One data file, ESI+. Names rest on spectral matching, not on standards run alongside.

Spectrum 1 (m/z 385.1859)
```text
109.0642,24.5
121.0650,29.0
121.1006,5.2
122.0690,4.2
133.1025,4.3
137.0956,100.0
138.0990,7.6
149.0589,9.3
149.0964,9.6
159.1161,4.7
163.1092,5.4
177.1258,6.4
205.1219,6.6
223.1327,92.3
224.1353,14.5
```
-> Likely formula C19H28O8 ([M+H]+, ion C19H29O8+). Estimated probability 0.96. It comes off at 3.6 min.
Ranked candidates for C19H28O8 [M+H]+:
- CC1=CC(=O)CC(C)(C)C1C=CC(=O)COC1OC(CO)C(O)C(O)C1O (in silico), p=10%
- Excoecarioside B, CC1C=CC2(O1)C(COC1OC(CO)C(O)C(O)C1O)=CC(=O)CC2(C)C, p=7%
- other, p=83%
Assigned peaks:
- 109.0642 = C7H9O+
- 121.0650 = C8H9O+
- 121.1006 = C9H13+
- 137.0956 = C9H13O+
- 149.0589 = C9H9O2+
- 149.0964 = C10H13O+
- 159.1161 = C12H15+
- 205.1219 = C13H17O2+
- 223.1327 = C13H19O3+

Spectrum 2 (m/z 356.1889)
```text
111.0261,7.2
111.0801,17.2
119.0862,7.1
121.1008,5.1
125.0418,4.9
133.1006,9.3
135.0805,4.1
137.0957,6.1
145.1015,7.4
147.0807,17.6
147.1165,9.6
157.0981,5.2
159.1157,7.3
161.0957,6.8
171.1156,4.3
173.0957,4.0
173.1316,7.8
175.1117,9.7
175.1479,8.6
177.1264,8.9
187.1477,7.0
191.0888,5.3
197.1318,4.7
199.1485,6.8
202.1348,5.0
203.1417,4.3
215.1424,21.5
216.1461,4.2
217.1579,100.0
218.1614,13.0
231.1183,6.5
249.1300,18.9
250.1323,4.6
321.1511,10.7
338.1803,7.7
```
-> Composition C18H30NO4S+; not identified further. Estimated probability 0.93. It comes off at 3.6 min.
Assigned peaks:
- 111.0261 = C6H7S+
- 111.0801 = C7H11O+
- 119.0862 = C9H11+
- 121.1008 = C9H13+
- 125.0418 = C7H9S+
- 133.1006 = C10H13+
- 135.0805 = C9H11O+
- 137.0957 = C9H13O+
- 145.1015 = C11H13+
- 147.0807 = C10H11O+
- 147.1165 = C11H15+
- 159.1157 = C12H15+
- 161.0957 = C11H13O+
- 171.1156 = C13H15+
- 173.0957 = C12H13O+
- 173.1316 = C13H17+
- 175.1117 = C12H15O+
- 175.1479 = C13H19+
- 177.1264 = C12H17O+
- 187.1477 = C14H19+
- 191.0888 = C12H15S+
- 197.1318 = C15H17+
- 199.1485 = C15H19+
- 203.1417 = C14H19O+
- 215.1424 = C15H19O+
- 217.1579 = C15H21O+
- 249.1300 = C15H21OS+
- 321.1511 = C18H25O3S+ loss of H2O + NH3

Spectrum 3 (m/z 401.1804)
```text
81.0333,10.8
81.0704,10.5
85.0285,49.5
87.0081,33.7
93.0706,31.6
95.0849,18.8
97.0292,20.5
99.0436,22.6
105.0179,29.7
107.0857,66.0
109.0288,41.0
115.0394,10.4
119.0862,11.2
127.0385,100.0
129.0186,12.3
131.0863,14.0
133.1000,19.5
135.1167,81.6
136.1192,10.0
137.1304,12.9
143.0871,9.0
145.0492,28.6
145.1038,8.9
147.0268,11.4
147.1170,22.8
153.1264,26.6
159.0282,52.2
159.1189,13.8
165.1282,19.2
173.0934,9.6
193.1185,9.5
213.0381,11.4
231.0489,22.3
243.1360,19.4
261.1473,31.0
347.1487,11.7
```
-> Composition C19H29O9+; not identified further. Estimated probability 0.98. It comes off at 3.9 min.
Assigned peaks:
- 81.0333 = C5H5O+
- 81.0704 = C6H9+
- 85.0285 = C4H5O2+
- 87.0081 = C3H3O3+
- 93.0706 = C7H9+
- 95.0849 = C7H11+
- 97.0292 = C5H5O2+
- 99.0436 = C5H7O2+
- 105.0179 = C3H5O4+
- 107.0857 = C8H11+
- 109.0288 = C6H5O2+
- 115.0394 = C5H7O3+
- 119.0862 = C9H11+
- 127.0385 = C6H7O3+
- 129.0186 = C5H5O4+
- 133.1000 = C10H13+
- 135.1167 = C10H15+
- 145.0492 = C6H9O4+
- 147.1170 = C11H15+
- 153.1264 = C10H17O+
- 159.0282 = C6H7O5+
- 213.0381 = C9H9O6+
- 231.0489 = C9H11O7+
- 261.1473 = C16H21O3+
- 347.1487 = C19H23O6+ loss of 3 H2O

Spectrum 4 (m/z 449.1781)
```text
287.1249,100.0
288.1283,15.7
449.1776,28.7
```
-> Likely formula C21H30O9 ([M+Na]+, ion C21H30NaO9+). Estimated probability 0.93. It comes off at 3.8 min.
Assigned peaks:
- 287.1249 = C15H20NaO4+
- 449.1776 = C21H30NaO9+ precursor

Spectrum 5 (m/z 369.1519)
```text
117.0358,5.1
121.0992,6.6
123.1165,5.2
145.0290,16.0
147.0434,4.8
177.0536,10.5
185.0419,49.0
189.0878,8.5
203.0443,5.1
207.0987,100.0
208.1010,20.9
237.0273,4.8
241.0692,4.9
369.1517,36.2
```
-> Likely formula C16H26O8 ([M+Na]+, ion C16H26NaO8+). Estimated probability 0.96. It comes off at 3.5 min.
Assigned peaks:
- 123.1165 = C9H15+
- 145.0290 = C9H5O2+
- 147.0434 = C9H7O2+
- 177.0536 = C10H9O3+
- 185.0419 = C6H10NaO5+
- 189.0878 = C10H14NaO2+
- 207.0987 = C10H16NaO3+
- 241.0692 = C11H13O6+
- 369.1517 = C16H26NaO8+ precursor

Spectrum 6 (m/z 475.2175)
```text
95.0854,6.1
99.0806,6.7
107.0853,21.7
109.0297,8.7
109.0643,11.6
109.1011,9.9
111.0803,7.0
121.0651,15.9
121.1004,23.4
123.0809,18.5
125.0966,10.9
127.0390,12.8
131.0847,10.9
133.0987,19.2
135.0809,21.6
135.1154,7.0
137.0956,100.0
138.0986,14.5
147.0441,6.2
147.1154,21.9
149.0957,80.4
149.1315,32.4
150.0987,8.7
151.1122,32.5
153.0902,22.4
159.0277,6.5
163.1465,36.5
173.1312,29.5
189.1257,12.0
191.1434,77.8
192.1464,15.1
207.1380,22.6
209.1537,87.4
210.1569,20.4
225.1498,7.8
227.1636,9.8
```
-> Composition C22H35O11+; not identified further. Estimated probability 1.00. It comes off at 3.9 min.
Assigned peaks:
- 95.0854 = C7H11+
- 99.0806 = C6H11O+
- 107.0853 = C8H11+
- 109.0643 = C7H9O+
- 109.1011 = C8H13+
- 111.0803 = C7H11O+
- 121.0651 = C8H9O+
- 121.1004 = C9H13+
- 123.0809 = C8H11O+
- 125.0966 = C8H13O+
- 127.0390 = C6H7O3+
- 131.0847 = C10H11+
- 135.0809 = C9H11O+
- 137.0956 = C9H13O+
- 147.0441 = C9H7O2+
- 149.0957 = C10H13O+
- 149.1315 = C11H17+
- 151.1122 = C10H15O+
- 153.0902 = C9H13O2+
- 159.0277 = C6H7O5+
- 173.1312 = C13H17+
- 191.1434 = C13H19O+
- 207.1380 = C13H19O2+
- 209.1537 = C13H21O2+
- 227.1636 = C13H23O3+

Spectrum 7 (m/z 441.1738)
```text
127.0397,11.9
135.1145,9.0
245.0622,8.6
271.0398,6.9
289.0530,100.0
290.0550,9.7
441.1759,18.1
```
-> Likely formula C19H30O10 ([M+Na]+, ion C19H30NaO10+). Estimated probability 0.96. It comes off at 3.5 min.
Ranked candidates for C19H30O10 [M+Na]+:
- CC(C)C1=CC(OC2OC(COC(=O)CC(=O)O)C(O)C(O)C2O)C(C)(O)CC1, p=11%
- other, p=89%
Assigned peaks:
- 245.0622 = C8H14NaO7+
- 289.0530 = C9H14NaO9+
- 441.1759 = C19H30NaO10+ precursor

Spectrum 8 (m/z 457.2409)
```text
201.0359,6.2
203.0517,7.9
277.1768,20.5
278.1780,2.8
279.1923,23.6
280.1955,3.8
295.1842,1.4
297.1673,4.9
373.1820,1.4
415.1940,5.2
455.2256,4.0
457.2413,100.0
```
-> Likely formula C21H38O9 ([M+Na]+, ion C21H38NaO9+). Estimated probability 0.93. It comes off at 3.6 min.
Assigned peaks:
- 201.0359 = C6H10NaO6+
- 203.0517 = C6H12NaO6+
- 277.1768 = C15H26NaO3+
- 279.1923 = C15H28NaO3+
- 297.1673 = C14H26NaO5+
- 373.1820 = C16H30NaO8+ loss of C5H8O
- 415.1940 = C18H32NaO9+ loss of C3H6
- 457.2413 = C21H38NaO9+ precursor

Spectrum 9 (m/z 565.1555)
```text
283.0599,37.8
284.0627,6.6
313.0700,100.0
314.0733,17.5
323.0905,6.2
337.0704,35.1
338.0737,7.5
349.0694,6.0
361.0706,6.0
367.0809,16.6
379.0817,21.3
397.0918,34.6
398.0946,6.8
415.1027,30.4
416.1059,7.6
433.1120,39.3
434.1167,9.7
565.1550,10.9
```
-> Likely formula C26H28O14 ([M+H]+, ion C26H29O14+). Estimated probability 0.96. It comes off at 3.7 min.
Ranked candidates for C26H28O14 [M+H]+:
- O=c1cc(-c2ccc(O)cc2)oc2c(C3OC(CO)C(O)C(O)C3OC3OCC(O)C(O)C3O)c(O)cc(O)c12, p=34%
- Isovitexin 2''-O-arabinoside, O=c1cc(-c2ccc(O)cc2)oc2cc(O)c(C3OC(CO)C(O)C(O)C3OC3OCC(O)C(O)C3O)c(O)c12, p=13%
- other, p=53%
Assigned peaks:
- 283.0599 = C16H11O5+
- 313.0700 = C17H13O6+
- 323.0905 = C19H15O5+
- 337.0704 = C19H13O6+
- 367.0809 = C20H15O7+
- 397.0918 = C21H17O8+
- 415.1027 = C21H19O9+
- 433.1120 = C21H21O10+
- 565.1550 = C26H29O14+ precursor

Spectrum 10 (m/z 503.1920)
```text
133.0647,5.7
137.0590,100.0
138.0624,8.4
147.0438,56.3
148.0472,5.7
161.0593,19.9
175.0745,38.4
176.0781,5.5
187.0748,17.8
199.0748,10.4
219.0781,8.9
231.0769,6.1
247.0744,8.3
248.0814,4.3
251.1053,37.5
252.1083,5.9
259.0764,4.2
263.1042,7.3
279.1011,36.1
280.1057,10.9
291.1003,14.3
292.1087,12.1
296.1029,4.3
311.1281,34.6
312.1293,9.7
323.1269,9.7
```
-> [M+H-H2O]+ of Dehydrodiconiferyl alcohol 4-O-beta-D-glucopyranoside (C26H32O11); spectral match. COc1cc(C2Oc3c(OC)cc(C=CCO)cc3C2CO)ccc1OC1OC(CO)C(O)C(O)C1O A positional isomer or stereoisomer could give the same spectrum. It comes off at 3.8 min.
Assigned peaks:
- 133.0647 = C9H9O+
- 137.0590 = C8H9O2+
- 161.0593 = C10H9O2+
- 175.0745 = C11H11O2+
- 187.0748 = C12H11O2+
- 199.0748 = C13H11O2+
- 247.0744 = C17H11O2+
- 251.1053 = C17H15O2+
- 279.1011 = C18H15O3+
- 291.1003 = C19H15O3+
- 292.1087 = C19H16O3+•
- 311.1281 = C19H19O4+
- 323.1269 = C20H19O4+

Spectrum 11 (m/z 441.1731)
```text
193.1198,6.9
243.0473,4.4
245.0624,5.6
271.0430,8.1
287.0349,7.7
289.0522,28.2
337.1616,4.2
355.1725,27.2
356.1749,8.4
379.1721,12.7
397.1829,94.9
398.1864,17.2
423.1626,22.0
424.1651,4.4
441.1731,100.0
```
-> Likely formula C19H30O10 ([M+Na]+, ion C19H30NaO10+). Estimated probability 0.97. It comes off at 3.9 min.
Ranked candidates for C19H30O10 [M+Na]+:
- CC(C)C1=CC(OC2OC(COC(=O)CC(=O)O)C(O)C(O)C2O)C(C)(O)CC1, p=12%
- C=CC(C)(O)CCC=C(C)COC1OC(COC(=O)CC(=O)O)C(O)C(O)C1O (in silico), p=8%
- other, p=80%
Assigned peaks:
- 193.1198 = C10H18NaO2+
- 243.0473 = C8H12NaO7+
- 245.0624 = C8H14NaO7+
- 271.0430 = C11H11O8+
- 289.0522 = C9H14NaO9+
- 337.1616 = C16H26NaO6+
- 355.1725 = C16H28NaO7+ loss of C3H2O3
- 379.1721 = C18H28NaO7+ loss of CH2O3
- 397.1829 = C18H30NaO8+ loss of CO2
- 423.1626 = C19H28NaO9+ loss of H2O
- 441.1731 = C19H30NaO10+ precursor

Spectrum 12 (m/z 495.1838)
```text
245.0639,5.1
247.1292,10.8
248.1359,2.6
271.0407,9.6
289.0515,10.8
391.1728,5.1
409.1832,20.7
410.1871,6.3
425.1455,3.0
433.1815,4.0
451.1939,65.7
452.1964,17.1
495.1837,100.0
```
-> Likely formula C22H32O11 ([M+Na]+, ion C22H32NaO11+). Estimated probability 0.94. It comes off at 3.7 min.
Assigned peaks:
- 245.0639 = C10H13O7+
- 247.1292 = C13H20NaO3+
- 271.0407 = C9H12NaO8+
- 289.0515 = C9H14NaO9+
- 409.1832 = C19H30NaO8+ loss of C3H2O3
- 433.1815 = C21H30NaO8+ loss of CH2O3
- 451.1939 = C21H32NaO9+ loss of CO2
- 495.1837 = C22H32NaO11+ precursor

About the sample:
Source given for the study: food metagenome
Mass spectrometer: maXis
Sample metadata: extract: ethanol-water (19:1); material: Tangelo_peel; setting: solid material, frozen; food category: food_source_plant; method: C18 reverse phase UHPLC, ESI positive, Bruker maXis impact HD
Dataset: GFOP - Food - Beverage - Data set 1
Tags: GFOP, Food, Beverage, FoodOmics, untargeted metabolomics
